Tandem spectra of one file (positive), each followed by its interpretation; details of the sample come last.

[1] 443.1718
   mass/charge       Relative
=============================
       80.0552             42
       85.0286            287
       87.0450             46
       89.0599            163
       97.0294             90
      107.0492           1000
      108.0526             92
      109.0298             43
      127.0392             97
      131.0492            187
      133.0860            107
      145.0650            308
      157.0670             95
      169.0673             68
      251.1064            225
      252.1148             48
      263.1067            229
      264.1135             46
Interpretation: Ion formula C24H27O8+; adduct and structure open. Retention time: 2.8 min.
Ranked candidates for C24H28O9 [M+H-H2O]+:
OCC=Cc1ccc2c(c1)C(CO)C(c1ccc(OC3OC(CO)C(O)C(O)C3O)cc1)O2 (in silico) 0.13
something else 0.87
Fragment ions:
85.0286 C4H5O2+
87.0450 C4H7O2+
89.0599 C4H9O2+
97.0294 C5H5O2+
107.0492 C7H7O+
127.0392 C6H7O3+
131.0492 C9H7O+
133.0860 C6H13O3+
145.0650 C10H9O+
251.1064 C17H15O2+ (loss of C7H12O6)
263.1067 C18H15O2+ (loss of C6H12O6)

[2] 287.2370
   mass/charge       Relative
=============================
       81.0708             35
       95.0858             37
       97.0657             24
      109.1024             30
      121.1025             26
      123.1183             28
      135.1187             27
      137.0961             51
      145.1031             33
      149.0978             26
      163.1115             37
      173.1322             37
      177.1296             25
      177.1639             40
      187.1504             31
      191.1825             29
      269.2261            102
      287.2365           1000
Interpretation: Ion formula C20H31O+; adduct and structure open. Retention time: 5.7 min.
Fragment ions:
81.0708 C6H9+
95.0858 C7H11+ (loss of C13H20O)
97.0657 C6H9O+ (loss of C14H22)
137.0961 C9H13O+ (loss of C11H18)
163.1115 C11H15O+ (loss of C9H16)
173.1322 C13H17+ (loss of C7H14O)
177.1639 C13H21+ (loss of C7H10O)
269.2261 C20H29+ (loss of H2O)
287.2365 precursor

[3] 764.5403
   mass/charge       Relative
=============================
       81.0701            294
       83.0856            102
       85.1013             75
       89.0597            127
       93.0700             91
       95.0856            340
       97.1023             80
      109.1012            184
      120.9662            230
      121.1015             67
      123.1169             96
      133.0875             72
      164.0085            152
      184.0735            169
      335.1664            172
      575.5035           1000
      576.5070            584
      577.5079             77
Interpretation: [M+NH4]+ of PG 34:2, C40H75O10P (rule-based lipid annotation). Retention time: 5.3 min.
Fragment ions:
81.0701 C6H9+
83.0856 C6H11+
85.1013 C6H13+
93.0700 C7H9+
95.0856 C7H11+
109.1012 C8H13+
121.1015 C9H13+
123.1169 C9H15+
575.5035 C37H67O4+ (loss of C3H12NO6P)

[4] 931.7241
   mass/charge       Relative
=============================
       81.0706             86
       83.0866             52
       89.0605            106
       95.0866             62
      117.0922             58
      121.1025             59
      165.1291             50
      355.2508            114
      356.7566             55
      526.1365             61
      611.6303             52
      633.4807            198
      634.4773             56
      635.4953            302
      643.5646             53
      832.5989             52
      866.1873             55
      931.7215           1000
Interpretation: Unknown. Retention time: 6.3 min.

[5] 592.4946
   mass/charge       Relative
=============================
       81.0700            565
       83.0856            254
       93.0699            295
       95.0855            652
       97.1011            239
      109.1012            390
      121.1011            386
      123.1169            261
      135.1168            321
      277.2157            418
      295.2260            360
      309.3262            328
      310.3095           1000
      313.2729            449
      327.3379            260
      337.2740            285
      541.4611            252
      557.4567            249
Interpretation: Tentative composition C36H66NO5+. Retention time: 6.8 min.
Fragment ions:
81.0700 C6H9+
83.0856 C6H11+
93.0699 C7H9+
95.0855 C7H11+
97.1011 C7H13+
109.1012 C8H13+
121.1011 C9H13+
123.1169 C9H15+
135.1168 C10H15+
277.2157 C18H29O2+
295.2260 C18H31O3+
310.3095 C20H40NO+
313.2729 C19H37O3+
337.2740 C21H37O3+
557.4567 C36H61O4+ (loss of H2O + NH3)

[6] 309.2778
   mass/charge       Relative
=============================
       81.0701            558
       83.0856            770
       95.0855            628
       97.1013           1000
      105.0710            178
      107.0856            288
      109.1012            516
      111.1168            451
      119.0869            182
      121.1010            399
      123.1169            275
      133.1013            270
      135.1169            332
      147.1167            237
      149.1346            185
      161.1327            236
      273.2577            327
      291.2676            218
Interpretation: Ion formula C20H37O2+; adduct and structure open. Retention time: 5.5 min.
Fragment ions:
81.0701 C6H9+
83.0856 C6H11+
95.0855 C7H11+
97.1013 C7H13+
107.0856 C8H11+
109.1012 C8H13+
111.1168 C8H15+ (loss of C12H22O2)
121.1010 C9H13+ (loss of C11H24O2)
123.1169 C9H15+ (loss of C11H22O2)
133.1013 C10H13+ (loss of C10H24O2)
135.1169 C10H15+ (loss of C10H22O2)
147.1167 C11H15+ (loss of C9H22O2)
161.1327 C12H17+ (loss of C8H20O2)
273.2577 C20H33+ (loss of 2 H2O)
291.2676 C20H35O+ (loss of H2O)

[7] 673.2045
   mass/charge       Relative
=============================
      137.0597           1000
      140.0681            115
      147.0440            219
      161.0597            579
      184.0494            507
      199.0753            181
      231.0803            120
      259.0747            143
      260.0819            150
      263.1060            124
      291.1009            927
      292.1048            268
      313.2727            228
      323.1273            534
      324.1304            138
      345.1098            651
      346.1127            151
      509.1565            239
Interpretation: Ion C38H34NaO10+, likely [M+Na]+ of C38H34O10; structure open. Retention time: 5.0 min.
Ranked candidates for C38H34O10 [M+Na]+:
COc1cc(C2Oc3c(OC)cc(C=CCOC(=O)C=Cc4ccc(O)cc4)cc3C2COC(=O)C=Cc2ccc(O)cc2)ccc1O (in silico) 0.11
COc1cc(C2Oc3c(ccc(C=CCOC(=O)C=Cc4ccc(O)cc4)c3OC)C2COC(=O)C=Cc2ccc(O)cc2)ccc1O (in silico) 0.03
something else 0.86
Fragment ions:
137.0597 C8H9O2+
147.0440 C9H7O2+
161.0597 C10H9O2+
184.0494 C10H9NaO2+•
199.0753 C13H11O2+
231.0803 C17H11O+
259.0747 C18H11O2+
263.1060 C18H15O2+
291.1009 C19H15O3+
323.1273 C20H19O4+
345.1098 C20H18NaO4+
509.1565 C29H26NaO7+ (loss of C9H8O3)

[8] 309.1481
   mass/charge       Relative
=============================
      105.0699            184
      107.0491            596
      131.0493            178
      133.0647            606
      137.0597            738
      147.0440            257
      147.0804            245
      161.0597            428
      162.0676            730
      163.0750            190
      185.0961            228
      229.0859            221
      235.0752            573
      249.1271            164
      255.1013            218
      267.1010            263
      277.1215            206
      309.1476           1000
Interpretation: Ion formula C20H21O3+; adduct and structure open. Retention time: 4.5 min.
Fragment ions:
105.0699 C8H9+
107.0491 C7H7O+
131.0493 C9H7O+ (loss of C11H14O2)
133.0647 C9H9O+ (loss of C11H12O2)
137.0597 C8H9O2+ (loss of C12H12O)
147.0440 C9H7O2+ (loss of C11H14O)
147.0804 C10H11O+ (loss of C10H10O2)
161.0597 C10H9O2+ (loss of C10H12O)
162.0676 C10H10O2+•
163.0750 C10H11O2+ (loss of C10H10O)
185.0961 C13H13O+ (loss of C7H8O2)
229.0859 C14H13O3+ (loss of C6H8)
235.0752 C16H11O2+ (loss of C4H10O)
249.1271 C18H17O+ (loss of C2H4O2)
255.1013 C16H15O3+ (loss of C4H6)
267.1010 C17H15O3+ (loss of C3H6)
277.1215 C19H17O2+ (loss of CH4O)
309.1476 precursor

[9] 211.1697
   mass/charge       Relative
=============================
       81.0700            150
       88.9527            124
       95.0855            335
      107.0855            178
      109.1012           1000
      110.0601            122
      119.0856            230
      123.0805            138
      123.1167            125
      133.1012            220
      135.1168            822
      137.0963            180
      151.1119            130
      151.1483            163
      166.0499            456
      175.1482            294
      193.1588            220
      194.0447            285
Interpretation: Ion C13H23O2+, likely [M+H]+ of C13H22O2; structure open. Retention time: 2.7 min.
Fragment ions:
81.0700 C6H9+ (loss of C7H14O2)
95.0855 C7H11+ (loss of C6H12O2)
107.0855 C8H11+ (loss of C5H12O2)
109.1012 C8H13+ (loss of C5H10O2)
123.0805 C8H11O+ (loss of C5H12O)
123.1167 C9H15+ (loss of C4H8O2)
133.1012 C10H13+ (loss of C3H10O2)
135.1168 C10H15+ (loss of C3H8O2)
137.0963 C9H13O+ (loss of C4H10O)
151.1119 C10H15O+ (loss of C3H8O)
151.1483 C11H19+ (loss of C2H4O2)
175.1482 C13H19+ (loss of 2 H2O)
193.1588 C13H21O+ (loss of H2O)

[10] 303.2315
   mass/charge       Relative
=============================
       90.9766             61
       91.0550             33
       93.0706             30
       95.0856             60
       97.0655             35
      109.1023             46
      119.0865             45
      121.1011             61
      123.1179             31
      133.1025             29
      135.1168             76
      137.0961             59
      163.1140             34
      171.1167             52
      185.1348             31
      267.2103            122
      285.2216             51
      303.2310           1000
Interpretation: Ion formula C20H31O2+; adduct and structure open. Retention time: 4.5 min.
Fragment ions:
91.0550 C7H7+
93.0706 C7H9+
95.0856 C7H11+
97.0655 C6H9O+
119.0865 C9H11+ (loss of C11H20O2)
121.1011 C9H13+ (loss of C11H18O2)
135.1168 C10H15+ (loss of C10H16O2)
137.0961 C9H13O+ (loss of C11H18O)
171.1167 C13H15+ (loss of C7H16O2)
267.2103 C20H27+ (loss of 2 H2O)
285.2216 C20H29O+ (loss of H2O)
303.2310 precursor

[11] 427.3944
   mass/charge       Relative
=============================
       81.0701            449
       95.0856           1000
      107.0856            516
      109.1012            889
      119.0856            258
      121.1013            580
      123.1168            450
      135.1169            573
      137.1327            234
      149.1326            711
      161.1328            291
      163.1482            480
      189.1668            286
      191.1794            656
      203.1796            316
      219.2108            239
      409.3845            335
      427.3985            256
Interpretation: Ion C30H51O+, likely [M+H]+ of C30H50O; structure open. Class: Prenol lipids. Retention time: 5.9 min.
Ranked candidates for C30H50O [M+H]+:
Friedelin, CC1C(=O)CCC2C1(C)CCC1C2(C)CCC2(C)C3CC(C)(C)CCC3(C)CCC12C 0.48
Germanicol, CC1(C)C=C2C3CCC4C5(C)CCC(O)C(C)(C)C5CCC4(C)C3(C)CCC2(C)CC1 0.08
CC1C(=O)CCC2C1(C)CCC1(C)C3(C)CCC4(C)CCC(C)(C)CC4C3CCC21C 0.05
CC1CC(C)(C)CC2C1CCC1(C)C3CCC4(C)C(C)C(=O)CCC4C3(C)CCC21C 0.03
something else 0.36
Fragment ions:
81.0701 C6H9+
95.0856 C7H11+
107.0856 C8H11+
109.1012 C8H13+
119.0856 C9H11+
121.1013 C9H13+
123.1168 C9H15+
135.1169 C10H15+
137.1327 C10H17+
149.1326 C11H17+
161.1328 C12H17+
163.1482 C12H19+
191.1794 C14H23+
203.1796 C15H23+
219.2108 C16H27+
409.3845 C30H49+ (loss of H2O)
427.3985 precursor

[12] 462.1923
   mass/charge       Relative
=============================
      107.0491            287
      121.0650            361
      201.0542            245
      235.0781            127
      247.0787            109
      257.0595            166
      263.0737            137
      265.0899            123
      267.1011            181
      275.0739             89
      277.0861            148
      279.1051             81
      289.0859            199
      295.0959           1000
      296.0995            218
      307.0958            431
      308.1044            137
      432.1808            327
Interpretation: Ion C27H28NO6+, likely [M+H]+ of C27H27NO6; structure open. Retention time: 3.4 min.
Ranked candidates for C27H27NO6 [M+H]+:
COc1cc(C=CC(=O)NCCc2ccc(O)cc2)cc2c1OC(c1ccc(O)cc1)C2CO (in silico) 0.15
something else 0.85
Fragment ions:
107.0491 C7H7O+
121.0650 C8H9O+
201.0542 C12H9O3+
265.0899 C20H11N+•
267.1011 C17H15O3+ (loss of C10H13NO3)
277.0861 C18H13O3+ (loss of C9H15NO3)
289.0859 C19H13O3+ (loss of C8H15NO3)
295.0959 C18H15O4+ (loss of C9H13NO2)
307.0958 C19H15O4+ (loss of C8H13NO2)
308.1044 C19H16O4+•
432.1808 C26H26NO5+ (loss of CH2O)

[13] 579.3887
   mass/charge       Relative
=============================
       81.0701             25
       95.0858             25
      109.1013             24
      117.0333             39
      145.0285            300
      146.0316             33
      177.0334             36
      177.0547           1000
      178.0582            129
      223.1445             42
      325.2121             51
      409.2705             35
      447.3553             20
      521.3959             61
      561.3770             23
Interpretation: Ion C33H55O8+, likely [M+H]+ of C33H54O8; structure open. Retention time: 5.7 min.
Ranked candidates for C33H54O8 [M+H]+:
COc1cc(C=CC(=O)OCCCCCCCCCCCCCCCCCCCC(=O)OCC(O)CO)ccc1O (in silico) 0.18
something else 0.82
Fragment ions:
145.0285 C9H5O2+
177.0547 C10H9O3+

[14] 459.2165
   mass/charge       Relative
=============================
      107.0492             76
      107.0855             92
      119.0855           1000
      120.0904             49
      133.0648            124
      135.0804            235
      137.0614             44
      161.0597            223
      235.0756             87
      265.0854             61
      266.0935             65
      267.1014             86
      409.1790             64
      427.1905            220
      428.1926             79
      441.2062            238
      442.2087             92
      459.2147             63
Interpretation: Tentative composition C29H31O5+. Retention time: 5.0 min.
Fragment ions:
107.0492 C7H7O+
107.0855 C8H11+
119.0855 C9H11+
133.0648 C9H9O+
135.0804 C9H11O+
161.0597 C10H9O2+
235.0756 C16H11O2+
265.0854 C17H13O3+ (loss of C12H18O2)
267.1014 C17H15O3+ (loss of C12H16O2)
409.1790 C28H25O3+ (loss of CH6O2)
427.1905 C28H27O4+ (loss of CH4O)
441.2062 C29H29O4+ (loss of H2O)
459.2147 precursor

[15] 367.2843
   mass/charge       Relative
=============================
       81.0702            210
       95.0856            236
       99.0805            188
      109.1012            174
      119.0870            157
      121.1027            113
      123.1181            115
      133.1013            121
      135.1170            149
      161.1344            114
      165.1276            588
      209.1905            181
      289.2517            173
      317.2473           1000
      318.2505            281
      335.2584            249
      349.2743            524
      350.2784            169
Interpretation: Ion formula C22H39O4+; adduct and structure open. Retention time: 5.6 min.
Fragment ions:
81.0702 C6H9+
95.0856 C7H11+
99.0805 C6H11O+
109.1012 C8H13+
133.1013 C10H13+
135.1170 C10H15+
165.1276 C11H17O+
209.1905 C14H25O+ (loss of C8H14O3)
289.2517 C20H33O+ (loss of C2H6O3)
317.2473 C21H33O2+ (loss of CH6O2)
335.2584 C21H35O3+ (loss of CH4O)
349.2743 C22H37O3+ (loss of H2O)

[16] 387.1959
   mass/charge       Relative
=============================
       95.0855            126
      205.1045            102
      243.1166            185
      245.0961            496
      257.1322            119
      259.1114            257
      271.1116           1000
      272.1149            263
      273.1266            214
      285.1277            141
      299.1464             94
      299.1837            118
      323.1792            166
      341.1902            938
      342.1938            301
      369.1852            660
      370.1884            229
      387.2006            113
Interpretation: Tentative composition C26H27O3+. Retention time: 5.4 min.
Fragment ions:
95.0855 C7H11+
243.1166 C19H15+ (loss of C7H12O3)
245.0961 C18H13O+ (loss of C8H14O2)
257.1322 C20H17+ (loss of C6H10O3)
259.1114 C19H15O+ (loss of C7H12O2)
271.1116 C20H15O+ (loss of C6H12O2)
273.1266 C20H17O+ (loss of C6H10O2)
285.1277 C21H17O+ (loss of C5H10O2)
323.1792 C25H23+ (loss of CH2O2 + H2O)
341.1902 C25H25O+ (loss of CH2O2)
369.1852 C26H25O2+ (loss of H2O)

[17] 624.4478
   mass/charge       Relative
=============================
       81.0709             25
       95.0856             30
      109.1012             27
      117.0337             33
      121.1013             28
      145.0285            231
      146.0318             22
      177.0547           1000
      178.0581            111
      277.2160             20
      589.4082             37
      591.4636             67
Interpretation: Ion C35H62NO8+, likely [M+NH4]+ of C35H58O8; structure open. Retention time: 5.9 min.
Ranked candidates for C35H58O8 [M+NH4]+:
COc1cc(C=CC(=O)OCC(O)COC(=O)CCCCCCCCCCCCCCCCCCCCCO)ccc1O (in silico) 0.11
COc1cc(C=CC(=O)OCCCCCCCCCCCCCCCCCCCCCC(=O)OCC(O)CO)ccc1O (in silico) 0.05
something else 0.84
Fragment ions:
145.0285 C9H5O2+
177.0547 C10H9O3+

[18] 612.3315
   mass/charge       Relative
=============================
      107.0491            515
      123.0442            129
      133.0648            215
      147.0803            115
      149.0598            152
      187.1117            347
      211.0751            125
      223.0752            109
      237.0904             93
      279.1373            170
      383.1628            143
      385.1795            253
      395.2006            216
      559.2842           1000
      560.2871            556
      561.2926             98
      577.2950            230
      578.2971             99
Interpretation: Ion C38H46NO6+, likely [M+NH4]+ of C38H42O6; structure open. Retention time: 5.1 min.
Fragment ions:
107.0491 C7H7O+
123.0442 C7H7O2+
133.0648 C9H9O+
147.0803 C10H11O+
149.0598 C9H9O2+
187.1117 C13H15O+
211.0751 C14H11O2+
223.0752 C15H11O2+
237.0904 C16H13O2+
279.1373 C19H19O2+
383.1628 C26H23O3+
385.1795 C26H25O3+
395.2006 C28H27O2+
559.2842 C38H39O4+ (loss of 2 H2O + NH3)
577.2950 C38H41O5+ (loss of H2O + NH3)

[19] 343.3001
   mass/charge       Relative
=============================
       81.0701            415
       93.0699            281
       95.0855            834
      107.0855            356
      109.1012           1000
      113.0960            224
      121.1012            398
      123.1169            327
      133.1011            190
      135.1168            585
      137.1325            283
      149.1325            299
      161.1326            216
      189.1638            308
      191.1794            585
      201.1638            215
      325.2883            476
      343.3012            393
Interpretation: Ion formula C24H39O+; adduct and structure open. Class: Steroids and steroid derivatives. Retention time: 5.5 min.
Fragment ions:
81.0701 C6H9+
93.0699 C7H9+
95.0855 C7H11+
107.0855 C8H11+
109.1012 C8H13+
113.0960 C7H13O+
121.1012 C9H13+
123.1169 C9H15+
133.1011 C10H13+
135.1168 C10H15+
137.1325 C10H17+
149.1325 C11H17+ (loss of C13H22O)
161.1326 C12H17+ (loss of C12H22O)
189.1638 C14H21+ (loss of C10H18O)
191.1794 C14H23+ (loss of C10H16O)
201.1638 C15H21+ (loss of C9H18O)
325.2883 C24H37+ (loss of H2O)
343.3012 precursor

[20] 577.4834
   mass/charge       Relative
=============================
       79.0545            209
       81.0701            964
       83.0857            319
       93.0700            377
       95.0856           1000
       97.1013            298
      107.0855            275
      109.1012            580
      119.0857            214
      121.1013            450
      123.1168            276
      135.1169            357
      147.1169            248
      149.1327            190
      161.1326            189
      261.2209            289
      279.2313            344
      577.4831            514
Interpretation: Tentative composition C36H65O5+. Retention time: 6.1 min.
Fragment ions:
79.0545 C6H7+
81.0701 C6H9+
83.0857 C6H11+
93.0700 C7H9+
95.0856 C7H11+
97.1013 C7H13+
107.0855 C8H11+
109.1012 C8H13+
119.0857 C9H11+
121.1013 C9H13+
123.1168 C9H15+
135.1169 C10H15+
147.1169 C11H15+
149.1327 C11H17+
161.1326 C12H17+
261.2209 C18H29O+
279.2313 C18H31O2+
577.4831 precursor

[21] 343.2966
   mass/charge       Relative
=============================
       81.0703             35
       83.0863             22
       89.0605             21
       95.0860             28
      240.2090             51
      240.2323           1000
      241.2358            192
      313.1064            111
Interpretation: Ion formula C19H39N2O3+; adduct and structure open. Retention time: 4.2 min.
Fragment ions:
240.2323 C15H30NO+ (loss of C4H9NO2)

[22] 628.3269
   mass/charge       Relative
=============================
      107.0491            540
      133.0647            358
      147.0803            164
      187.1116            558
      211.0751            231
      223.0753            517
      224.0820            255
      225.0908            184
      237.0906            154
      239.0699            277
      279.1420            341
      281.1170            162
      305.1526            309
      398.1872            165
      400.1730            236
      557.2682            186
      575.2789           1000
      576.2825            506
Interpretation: Ion C38H46NO7+, likely [M+NH4]+ of C38H42O7; structure open. Retention time: 5.1 min.
Ranked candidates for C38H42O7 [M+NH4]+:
Oc1ccc(C=CC(C(O)CCCc2ccc(O)cc2)C2C(O)CC(CCc3ccc(O)cc3)OC2c2ccc(O)cc2)cc1 0.11
something else 0.89
Fragment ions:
107.0491 C7H7O+
133.0647 C9H9O+
147.0803 C10H11O+
187.1116 C13H15O+
211.0751 C14H11O2+
223.0753 C15H11O2+
225.0908 C15H13O2+
237.0906 C16H13O2+
239.0699 C15H11O3+
281.1170 C18H17O3+
305.1526 C21H21O2+
398.1872 C27H26O3+•
557.2682 C38H37O4+ (loss of H9NO3)
575.2789 C38H39O5+ (loss of 2 H2O + NH3)

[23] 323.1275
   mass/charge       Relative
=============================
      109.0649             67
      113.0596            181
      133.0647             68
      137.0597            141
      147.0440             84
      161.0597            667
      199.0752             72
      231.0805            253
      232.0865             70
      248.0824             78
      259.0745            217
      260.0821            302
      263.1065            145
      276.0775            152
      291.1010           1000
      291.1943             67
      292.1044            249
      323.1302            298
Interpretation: Ion formula C20H19O4+; adduct and structure open. Retention time: 5.0 min.
Fragment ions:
109.0649 C7H9O+
113.0596 C6H9O2+
133.0647 C9H9O+ (loss of C11H10O3)
137.0597 C8H9O2+ (loss of C12H10O2)
147.0440 C9H7O2+ (loss of C11H12O2)
161.0597 C10H9O2+ (loss of C10H10O2)
199.0752 C13H11O2+ (loss of C7H8O2)
231.0805 C17H11O+ (loss of C3H8O3)
259.0745 C18H11O2+ (loss of C2H8O2)
260.0821 C18H12O2+•
263.1065 C18H15O2+ (loss of C2H4O2)
276.0775 C18H12O3+•
291.1010 C19H15O3+ (loss of CH4O)
323.1302 precursor

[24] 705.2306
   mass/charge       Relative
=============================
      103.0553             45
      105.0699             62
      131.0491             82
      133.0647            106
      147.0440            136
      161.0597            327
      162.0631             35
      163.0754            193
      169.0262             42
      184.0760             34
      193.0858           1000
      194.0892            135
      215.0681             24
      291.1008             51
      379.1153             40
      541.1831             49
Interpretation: Ion C39H38NaO11+, likely [M+Na]+ of C39H38O11; structure open. Retention time: 5.0 min.
Fragment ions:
105.0699 C8H9+
131.0491 C9H7O+
133.0647 C9H9O+
147.0440 C9H7O2+
161.0597 C10H9O2+
163.0754 C10H11O2+
169.0262 C9H6NaO2+
193.0858 C11H13O3+
291.1008 C19H15O3+

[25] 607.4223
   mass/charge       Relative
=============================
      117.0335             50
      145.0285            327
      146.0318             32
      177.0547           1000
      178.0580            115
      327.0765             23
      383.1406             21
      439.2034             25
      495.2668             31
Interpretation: Ion C35H59O8+, likely [M+H]+ of C35H58O8; structure open. Retention time: 5.9 min.
Ranked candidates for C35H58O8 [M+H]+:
COc1cc(C=CC(=O)OCCCCCCCCCCCCCCCCCCCCCC(=O)OCC(O)CO)ccc1O (in silico) 0.19
something else 0.81
Fragment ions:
117.0335 C8H5O+
145.0285 C9H5O2+
177.0547 C10H9O3+

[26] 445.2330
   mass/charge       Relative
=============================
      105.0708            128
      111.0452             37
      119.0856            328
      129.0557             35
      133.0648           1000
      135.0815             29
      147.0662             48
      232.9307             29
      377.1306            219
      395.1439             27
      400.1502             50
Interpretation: Unknown. Retention time: 4.4 min.

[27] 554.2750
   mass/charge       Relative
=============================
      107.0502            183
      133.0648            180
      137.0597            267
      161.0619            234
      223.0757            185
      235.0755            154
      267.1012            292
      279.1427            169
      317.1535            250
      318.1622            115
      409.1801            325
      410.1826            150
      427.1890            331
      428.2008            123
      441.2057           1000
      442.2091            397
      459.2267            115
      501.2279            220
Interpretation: Ion C31H40NO8+, likely [M+NH4]+ of C31H36O8; structure open. Retention time: 4.5 min.
Fragment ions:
133.0648 C9H9O+
137.0597 C8H9O2+
223.0757 C15H11O2+
235.0755 C16H11O2+
267.1012 C17H15O3+
279.1427 C12H23O7+
317.1535 C22H21O2+
318.1622 C22H22O2+•
409.1801 C28H25O3+ (loss of C3H15NO5)
427.1890 C28H27O4+ (loss of C3H13NO4)
441.2057 C29H29O4+ (loss of C2H11NO4)
459.2267 C25H33NO7+•
501.2279 C31H33O6+ (loss of 2 H2O + NH3)

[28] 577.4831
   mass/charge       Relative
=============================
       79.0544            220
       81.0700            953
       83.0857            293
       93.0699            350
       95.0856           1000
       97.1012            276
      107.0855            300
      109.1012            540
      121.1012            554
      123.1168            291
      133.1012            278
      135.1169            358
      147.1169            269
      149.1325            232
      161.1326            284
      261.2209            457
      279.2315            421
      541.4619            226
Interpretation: Tentative composition C36H65O5+. Retention time: 5.8 min.
Fragment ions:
79.0544 C6H7+
81.0700 C6H9+
83.0857 C6H11+
93.0699 C7H9+
95.0856 C7H11+
97.1012 C7H13+
107.0855 C8H11+
109.1012 C8H13+
121.1012 C9H13+
123.1168 C9H15+
133.1012 C10H13+
135.1169 C10H15+
147.1169 C11H15+
149.1325 C11H17+
161.1326 C12H17+
261.2209 C18H29O+
279.2315 C18H31O2+
541.4619 C36H61O3+ (loss of 2 H2O)

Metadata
Organism: Zea mays with Bacillus subtilis
MS platform: Q-Exactive
Preparation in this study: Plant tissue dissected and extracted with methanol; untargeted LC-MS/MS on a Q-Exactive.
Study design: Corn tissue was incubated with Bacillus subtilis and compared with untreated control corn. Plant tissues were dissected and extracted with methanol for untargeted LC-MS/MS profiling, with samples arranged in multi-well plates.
Extract: methanol
Material: corn plant tissue
Treatment: Bacillus subtilis inoculation
Dataset: Corn-Bacillus Interaction V
